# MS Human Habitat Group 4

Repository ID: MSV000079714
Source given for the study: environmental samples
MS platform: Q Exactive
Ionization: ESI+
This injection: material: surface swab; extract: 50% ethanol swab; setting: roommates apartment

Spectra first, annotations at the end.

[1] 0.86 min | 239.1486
89.0602 100 C4H9O2+ (loss of C6H14O4)
133.0859 46 C6H13O3+ (loss of C4H10O3)
195.1226 21 C8H19O5+ (loss of C2H4O)
239.1485 9 precursor
90.0635 5
177.1121 5 C8H17O4+ (loss of C2H6O2)
151.0964 4
107.0705 4
134.0890 3
217.9598 2
194.9433 1
87.0445 1
223.0939 1
196.1259 1
[2] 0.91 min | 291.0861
139.0388 100 C7H7O3+ (loss of C8H8O3)
123.0441 48 C7H7O2+ (loss of C8H8O4)
147.0440 17 C9H7O2+ (loss of C6H8O4)
165.0566 17
95.0504 9
291.0898 9
207.0678 9
140.0439 9
161.0610 5
267.9935 5
179.0715 4
205.9910 3
124.0484 3
109.0658 2
181.0509 2
83.0503 2
127.0401 2
151.0764 2
189.0558 2
135.0459 2
239.1292 2
267.8876 2
115.0405 2
86.0973 2
111.0455 1
97.0656 1
183.0149 1
131.0828 1
171.1029 1
[3] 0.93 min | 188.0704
146.0598 100 C9H8NO+ (loss of C2H2O)
188.0706 33 precursor
144.0806 20 C10H10N+ (loss of CO2)
141.0908 18
118.0651 18 C8H8N+ (loss of C3H2O2)
81.0704 14
147.0635 12
109.0650 10
99.0807 9
127.0754 9
123.0804 8
170.0600 7 C11H8NO+ (loss of H2O)
88.0220 7
118.0464 6
99.0443 5 C5H7O2+ (loss of C6H3N)
95.0859 5
111.0442 5 C6H7O2+ (loss of C5H3N)
85.0654 5
169.0855 5
171.0648 5
97.0652 4
125.0976 4
121.9676 4
142.0964 4
153.0927 3
82.0744 3
95.0503 3
79.0554 3
151.0769 3
143.1081 3
83.0867 3
107.0868 3
165.9840 3
153.0563 2
142.1241 2
109.0420 2
[4] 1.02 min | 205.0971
188.0704 100 C11H10NO2+ (loss of NH3)
146.0599 65 C9H8NO+ (loss of C2H5NO)
189.0738 15
144.0806 11 C10H10N+ (loss of CH3NO2)
118.0653 8 C8H8N+ (loss of C3H5NO2)
147.0635 8
159.0915 7 C10H11N2+ (loss of CH2O2)
170.0599 4 C11H8NO+ (loss of H2O + NH3)
132.0808 4 C9H10N+ (loss of C2H3NO2)
143.1062 2
145.0839 2
107.0860 1
205.0979 1 precursor
130.0653 1 C9H8N+ (loss of C2H5NO2)
[5] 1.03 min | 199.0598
140.0467 100 C7H8O3+•
95.0495 29 C6H7O+ (loss of C3H4O4)
155.0701 28 C8H11O3+ (loss of CO2)
123.0441 19 C7H7O2+ (loss of C2H4O3)
141.0517 9
181.0495 6 C9H9O4+ (loss of H2O)
128.9507 6
171.0853 5
199.0612 5 precursor
153.0909 4
181.0881 4
109.0651 4
135.0804 3
100.0760 3
99.0444 3
146.9610 3
93.0703 3
139.0753 3
99.0807 3
96.0528 3
125.0232 2 C6H5O3+ (loss of C3H6O2)
135.9455 2
111.0807 2
167.0337 2 C8H7O4+ (loss of CH4O)
97.0651 2 C6H9O+ (loss of C3H2O4)
156.0756 2
124.0474 2
163.0751 2
158.9611 2
118.0468 2
107.0856 2
84.9602 2
164.0725 2
97.0298 2
111.0444 2
153.9557 2
[6] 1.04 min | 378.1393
199.0598 100 C9H11O5+ (loss of C6H13NO5)
155.0701 59 C8H11O3+
140.0466 44 C7H8O3+•
123.0441 13 C7H7O2+
85.0289 11 C4H5O2+
200.0631 10
181.0493 8 C9H9O4+ (loss of C6H15NO6)
95.0495 8 C6H7O+
156.0737 6
180.0863 5 C6H14NO5+ (loss of C9H10O5)
261.1297 5
145.0510 4
141.0516 3
199.0347 3
140.0699 3
127.0404 3
97.0298 3
137.0612 2
181.0861 2
173.0825 2
201.0670 1
139.0401 1
[7] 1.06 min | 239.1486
89.0601 100 C4H9O2+ (loss of C6H14O4)
133.0859 44 C6H13O3+ (loss of C4H10O3)
239.1483 10 precursor
90.0634 5
177.1120 5 C8H17O4+ (loss of C2H6O2)
195.1223 4 C8H19O5+ (loss of C2H4O)
151.0962 4 C6H15O4+ (loss of C4H8O2)
134.0891 3
216.0540 3
107.0705 2
87.0444 1
84.9602 1
[8] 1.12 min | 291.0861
139.0388 100 C7H7O3+ (loss of C8H8O3)
123.0441 52 C7H7O2+ (loss of C8H8O4)
259.1147 46
147.0438 16 C9H7O2+ (loss of C6H8O4)
165.0543 15 C9H9O3+ (loss of C6H6O3)
140.0421 11
207.0649 9 C11H11O4+ (loss of C4H4O2)
291.0892 8 precursor
161.0613 5
179.0722 5
260.1222 5
124.0486 5
95.0501 3
247.1106 2
114.0922 2
259.0890 2
166.0598 2
265.0083 2
136.0748 2
151.0764 2
267.8874 2
99.0450 1
163.0406 1
151.0404 1
209.1184 1
153.0558 1
109.0658 1
148.0484 1
189.0564 1
177.0560 1
85.0294 1
[9] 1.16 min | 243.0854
155.0700 100 C8H11O3+ (loss of C3H4O3)
181.0493 78 C9H9O4+ (loss of C2H6O2)
140.0466 62 C7H8O3+•
243.0880 49 precursor
207.0646 28 C11H11O4+ (loss of 2 H2O)
215.0585 26
193.0494 25 C10H9O4+ (loss of CH6O2)
225.0751 21 C11H13O5+ (loss of H2O)
165.0544 21 C9H9O3+ (loss of C2H6O3)
217.0745 19
123.0441 19 C7H7O2+ (loss of C4H8O4)
95.0495 18 C6H7O+ (loss of C5H8O5)
195.0649 16 C10H11O4+ (loss of CH4O2)
179.0702 14 C10H11O3+ (loss of CH2O2 + H2O)
137.0611 14
233.0687 13
109.0650 12 C7H9O+ (loss of C4H6O5)
197.0800 12 C10H13O4+ (loss of CH2O2)
180.0439 12
197.0508 11
199.0663 10
151.0769 10
226.1584 10
141.0517 8
123.0818 8
99.0452 7
156.0758 7
203.0606 7
81.0710 7
181.0878 7
91.0552 7
183.0665 7
133.0297 6
182.0539 6
185.0495 6
95.0863 5 C7H11+ (loss of C4H4O6)
[10] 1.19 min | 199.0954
181.0856 100 C10H13O3+ (loss of H2O)
95.0495 41 C6H7O+ (loss of C4H8O3)
199.0945 29 precursor
128.9507 23
140.0468 23 C7H8O3+•
121.0649 21 C8H9O+ (loss of C2H6O3)
135.0804 20 C9H11O+ (loss of CH2O2 + H2O)
93.0702 20 C7H9+ (loss of C3H6O4)
153.0909 17 C9H13O2+ (loss of CH2O2)
139.0752 15 C8H11O2+ (loss of C2H4O2)
146.9613 14
158.9612 13
182.0895 12
123.0805 11
155.0701 11 C8H11O3+ (loss of C2H4O)
99.0443 11 C5H7O2+ (loss of C5H8O2)
111.0807 10 C7H11O+ (loss of C3H4O3)
163.0751 10 C10H11O2+ (loss of 2 H2O)
166.0620 10
97.0651 9 C6H9O+ (loss of C4H6O3)
123.0443 9 C7H7O2+ (loss of C3H8O2)
100.0760 8
81.0704 8 C6H9+ (loss of C4H6O4)
109.0649 8 C7H9O+ (loss of C3H6O3)
194.9434 8
153.9557 8
107.0857 8 C8H11+ (loss of C2H4O4)
91.0547 8 C7H7+ (loss of C3H8O4)
135.9452 8
107.0494 6 C7H7O+ (loss of C3H8O3)
95.0868 6
149.0594 5 C9H9O2+ (loss of CH6O2)
155.9744 5
83.0859 5 C6H11+ (loss of C4H4O4)
102.0917 5
125.0023 5
[11] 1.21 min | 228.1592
123.0805 100
116.0707 92 C5H10NO2+ (loss of C7H12O)
100.1124 76 C6H14N+ (loss of C6H8O3)
165.0910 67 C10H13O2+ (loss of C2H9NO)
86.0969 50 C5H12N+ (loss of C7H10O3)
114.0914 27 C6H12NO+ (loss of C6H10O2)
109.0650 20 C7H9O+ (loss of C5H13NO2)
209.1675 20
167.1086 19
99.0445 17 C5H7O2+ (loss of C7H15NO)
167.0724 16
151.0772 16
93.0711 15
95.0868 15
95.0504 14
81.0710 13
101.1167 13
85.0660 12
125.0613 11
97.0660 11
147.0819 11
124.0851 11
193.0882 11
200.9218 11
107.0866 10
166.0963 10
121.1022 10
177.0360 10
151.0406 10
109.1025 10
153.0924 9
111.0814 9 C7H11O+ (loss of C5H11NO2)
228.1606 8 precursor
183.1026 6
163.9423 5
181.0515 5
[12] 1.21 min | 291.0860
139.0388 100 C7H7O3+ (loss of C8H8O3)
123.0441 53 C7H7O2+ (loss of C8H8O4)
259.1149 29
165.0545 17 C9H9O3+ (loss of C6H6O3)
147.0438 16 C9H7O2+ (loss of C6H8O4)
207.0652 11 C11H11O4+ (loss of C4H4O2)
140.0421 8
291.0883 7 precursor
161.0597 6 C10H9O2+ (loss of C5H6O4)
151.0771 5
124.0489 5
179.0724 4
260.1226 4
267.8861 3
151.0400 3
99.0448 2
119.0504 2
189.0563 2
127.0398 1 C6H7O3+ (loss of C9H8O3)
95.0502 1
169.0510 1
166.0596 1
111.0813 1
239.0939 1
109.0662 1
137.0610 1
208.0714 1
107.0504 1
169.0878 1
273.0762 1
257.1036 1
209.1192 1
136.0757 1
[13] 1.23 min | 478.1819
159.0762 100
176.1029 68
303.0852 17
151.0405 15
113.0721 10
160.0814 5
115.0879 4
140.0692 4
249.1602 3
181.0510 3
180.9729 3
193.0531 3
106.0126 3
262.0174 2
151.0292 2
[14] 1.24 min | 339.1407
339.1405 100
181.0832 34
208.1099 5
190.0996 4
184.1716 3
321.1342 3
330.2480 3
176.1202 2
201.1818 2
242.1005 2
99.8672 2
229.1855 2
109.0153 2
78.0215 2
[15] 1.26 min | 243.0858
155.0701 100 C8H11O3+ (loss of C3H4O3)
181.0493 66 C9H9O4+ (loss of C2H6O2)
140.0465 60 C7H8O3+•
215.0587 30
193.0493 27 C10H9O4+ (loss of CH6O2)
95.0494 26 C6H7O+ (loss of C5H8O5)
243.0882 24 precursor
207.0648 23 C11H11O4+ (loss of 2 H2O)
165.0546 22 C9H9O3+ (loss of C2H6O3)
225.0754 21 C11H13O5+ (loss of H2O)
137.0594 18 C8H9O2+ (loss of C3H6O4)
123.0441 18 C7H7O2+ (loss of C4H8O4)
197.0487 15
195.0647 15 C10H11O4+ (loss of CH4O2)
109.0650 14 C7H9O+ (loss of C4H6O5)
197.0829 12
233.0696 12
149.0978 11
217.0771 11
179.0726 10
99.0451 10
123.0818 10
107.0869 9
180.0439 9
151.0769 8
153.0924 8
81.0709 8
133.0296 8
199.0668 8
95.0868 8
182.0547 8
156.0755 7
167.1084 7
207.1409 7
119.0868 7
163.0293 7
[16] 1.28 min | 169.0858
109.0650 100 C7H9O+ (loss of C2H4O2)
123.0805 94
133.0648 81 C9H9O+ (loss of 2 H2O)
151.0753 70 C9H11O2+ (loss of H2O)
141.0546 56 C7H9O3+ (loss of C2H4)
111.0443 50 C6H7O2+ (loss of C3H6O)
81.0704 43 C6H9+ (loss of C3H4O3)
95.0859 43 C7H11+ (loss of C2H2O3)
105.0702 42 C8H9+ (loss of CH2O2 + H2O)
169.0856 41 precursor
125.0598 32 C7H9O2+ (loss of C2H4O)
107.0858 28 C8H11+ (loss of CH2O3)
89.0714 27
109.0287 26 C6H5O2+ (loss of C3H8O)
124.0770 24
95.0495 22 C6H7O+ (loss of C3H6O2)
93.0702 20 C7H9+ (loss of C2H4O3)
101.0600 19 C5H9O2+ (loss of C4H4O)
79.0547 17 C6H7+ (loss of C3H6O3)
153.0928 15
83.0496 14 C5H7O+ (loss of C4H6O2)
110.0696 12
125.0961 12
126.0309 12 C6H6O3+•
85.0288 12 C4H5O2+ (loss of C5H8O)
141.0908 12 C8H13O2+ (loss of CO)
153.0546 12 C8H9O3+ (loss of CH4)
81.0340 11 C5H5O+ (loss of C4H8O2)
97.0654 11 C6H9O+ (loss of C3H4O2)
111.0806 10 C7H11O+ (loss of C2H2O2)
83.0859 10 C6H11+ (loss of C3H2O3)
124.0849 9
127.0768 9
91.0555 9
137.0191 9
99.0451 8
[17] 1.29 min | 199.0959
181.0856 100 C10H13O3+ (loss of H2O)
95.0495 36 C6H7O+ (loss of C4H8O3)
128.9507 26
199.0948 20 precursor
121.0649 19 C8H9O+ (loss of C2H6O3)
140.0467 19 C7H8O3+•
93.0703 18 C7H9+ (loss of C3H6O4)
135.0803 18 C9H11O+ (loss of CH2O2 + H2O)
146.9613 17
139.0753 15 C8H11O2+ (loss of C2H4O2)
182.0899 14
163.0749 13 C10H11O2+ (loss of 2 H2O)
99.0443 13 C5H7O2+ (loss of C5H8O2)
123.0805 12
153.0908 12 C9H13O2+ (loss of CH2O2)
102.0915 11
100.0760 10
111.0805 10 C7H11O+ (loss of C3H4O3)
81.0704 10 C6H9+ (loss of C4H6O4)
135.9452 10
97.0651 9 C6H9O+ (loss of C4H6O3)
155.0700 9 C8H11O3+ (loss of C2H4O)
166.0624 8
194.9435 8
91.0547 7 C7H7+ (loss of C3H8O4)
158.9610 7
83.0496 7 C5H7O+ (loss of C5H8O3)
107.0858 7 C8H11+ (loss of C2H4O4)
154.1242 7
95.0858 7 C7H11+ (loss of C3H4O4)
154.0879 7
123.0440 7 C7H7O2+ (loss of C3H8O2)
109.0651 7 C7H9O+ (loss of C3H6O3)
153.9558 6
125.0025 6
141.0913 6 C8H13O2+ (loss of C2H2O2)
[18] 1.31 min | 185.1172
107.0858 100 C8H11+ (loss of C2H6O3)
125.0962 97
109.0651 93 C7H9O+ (loss of C3H8O2)
85.0653 82 C5H9O+ (loss of C5H8O2)
167.1065 80 C10H15O2+ (loss of H2O)
163.9402 69
181.9506 54
123.0806 51
125.0598 49 C7H9O2+ (loss of C3H8O)
123.9455 41
81.0704 38 C6H9+ (loss of C4H8O3)
105.9350 38
95.0859 36 C7H11+ (loss of C3H6O3)
128.9507 34
149.0960 34 C10H13O+ (loss of 2 H2O)
153.0548 31
97.0651 28 C6H9O+ (loss of C4H8O2)
90.9480 26
111.0806 25 C7H11O+ (loss of C3H6O2)
146.9614 25
117.9797 24
167.0704 23
121.1012 23 C9H13+ (loss of CH2O2 + H2O)
83.0496 22 C5H7O+ (loss of C5H10O2)
93.0702 22 C7H9+ (loss of C3H8O3)
79.0548 20 C6H7+ (loss of C4H10O3)
131.0855 20 C10H11+ (loss of 3 H2O)
88.0227 20
84.9602 19
139.0754 18 C8H11O2+ (loss of C2H6O)
135.9454 18
141.0908 18 C8H13O2+ (loss of C2H4O)
113.9639 18
151.0754 18 C9H11O2+ (loss of CH6O)
139.1115 17 C9H15O+ (loss of CH2O2)
153.9557 17

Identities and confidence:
1 (239.1486): Ion formula C10H23O6+; adduct and structure open. Class: Organooxygen compounds. May be an in-source fragment.
2 (291.0861): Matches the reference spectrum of epicatechin. Formula C15H14O6, ion [M+H]+, structure Oc1cc(O)c2c(c1)OC(c1ccc(O)c(O)c1)C(O)C2. Ambiguous: 3`,4,4`,5,7-Pentahydroxyflavan (Oc1cc(O)c2c(c1)OC(c1ccc(O)c(O)c1)CC2O) fits too. Compound class: Phenylpropanoids and polyketides / Flavonoids.
3 (188.0704): Ion formula C11H10NO2+; adduct and structure open.
4 (205.0971): C11H12N2O2, seen as [M+H]+. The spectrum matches Tryptophan, NC(Cc1c[nH]c2ccccc12)C(=O)O (MSI level 2). Alternative with the same formula: O=C(O)CNCc1c[nH]c2ccccc12. (Organoheterocyclic compounds > Indoles and derivatives)
5 (199.0598): Formula C9H10O5, ion [M+H]+. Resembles Syringic acid (C(=O)(O)c1cc(OC)c(O)c(OC)c1) but not peak for peak; possibly an isomer. Possibly an in-source product of 6.
6 (378.1393): Glucosyringic acid, COc1cc(C(=O)O)cc(OC)c1OC1OC(CO)C(O)C(O)C1O or a close isomer (C15H20O10, [M+NH4]+). Class: Tannins.
Candidates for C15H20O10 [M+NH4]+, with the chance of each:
  Glucosyringic acid, COc1cc(C(=O)O)cc(OC)c1OC1OC(CO)C(O)C(O)C1O: 40%
  Benzoic acid + 1O, 2MeO, O-Hex, COc1cc(C(=O)OC2OC(CO)C(O)C(O)C2O)cc(OC)c1O: 12%
  none of these: 48%
7 (239.1486): Ion formula C10H23O6+; adduct and structure open. Class: Organooxygen compounds. May be an in-source fragment.
8 (291.0861): epicatechin, C15H14O6, [M+H]+, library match (level 2). SMILES Oc1cc(O)c2c(c1)OC(c1ccc(O)c(O)c1)C(O)C2 Could also be 3`,4,4`,5,7-Pentahydroxyflavan (Oc1cc(O)c2c(c1)OC(c1ccc(O)c(O)c1)CC2O).
9 (243.0854): Ion C11H15O6+, likely [M+H]+ of C11H14O6; structure open. Class: Organooxygen compounds.
Candidates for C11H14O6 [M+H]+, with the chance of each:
  2,3-dihydroxy-1-(4-hydroxy-3,5-dimethoxyphenyl)propan-1-one, COc1cc(C(=O)C(O)CO)cc(OC)c1O: 48%
  methyl 2-hydroxy-2-(4-hydroxy-3,5-dimethoxyphenyl)acetate, COC(=O)C(O)c1cc(OC)c(O)c(OC)c1: 4%
  none of these: 48%
10 (199.0954): Ion C10H15O4+, likely [M+H]+ of C10H14O4; structure open.
11 (228.1592): Ion formula C12H22NO3+; adduct and structure open.
12 (291.0860): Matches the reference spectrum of epicatechin. Formula C15H14O6, ion [M+H]+, structure Oc1cc(O)c2c(c1)OC(c1ccc(O)c(O)c1)C(O)C2. Ambiguous: 3`,4,4`,5,7-Pentahydroxyflavan (Oc1cc(O)c2c(c1)OC(c1ccc(O)c(O)c1)CC2O) fits too.
13 (478.1819): Not annotated.
14 (339.1407): Not annotated.
15 (243.0858): Ion C11H15O6+, likely [M+H]+ of C11H14O6; structure open.
Candidates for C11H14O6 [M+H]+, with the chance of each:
  2,3-dihydroxy-1-(4-hydroxy-3,5-dimethoxyphenyl)propan-1-one, COc1cc(C(=O)C(O)CO)cc(OC)c1O: 48%
  methyl 2-hydroxy-2-(4-hydroxy-3,5-dimethoxyphenyl)acetate, COC(=O)C(O)c1cc(OC)c(O)c(OC)c1: 4%
  none of these: 48%
16 (169.0858): Ion formula C9H13O3+; adduct and structure open.
17 (199.0959): Ion formula C10H15O4+; adduct and structure open.
18 (185.1172): Ion formula C10H17O3+; adduct and structure open.
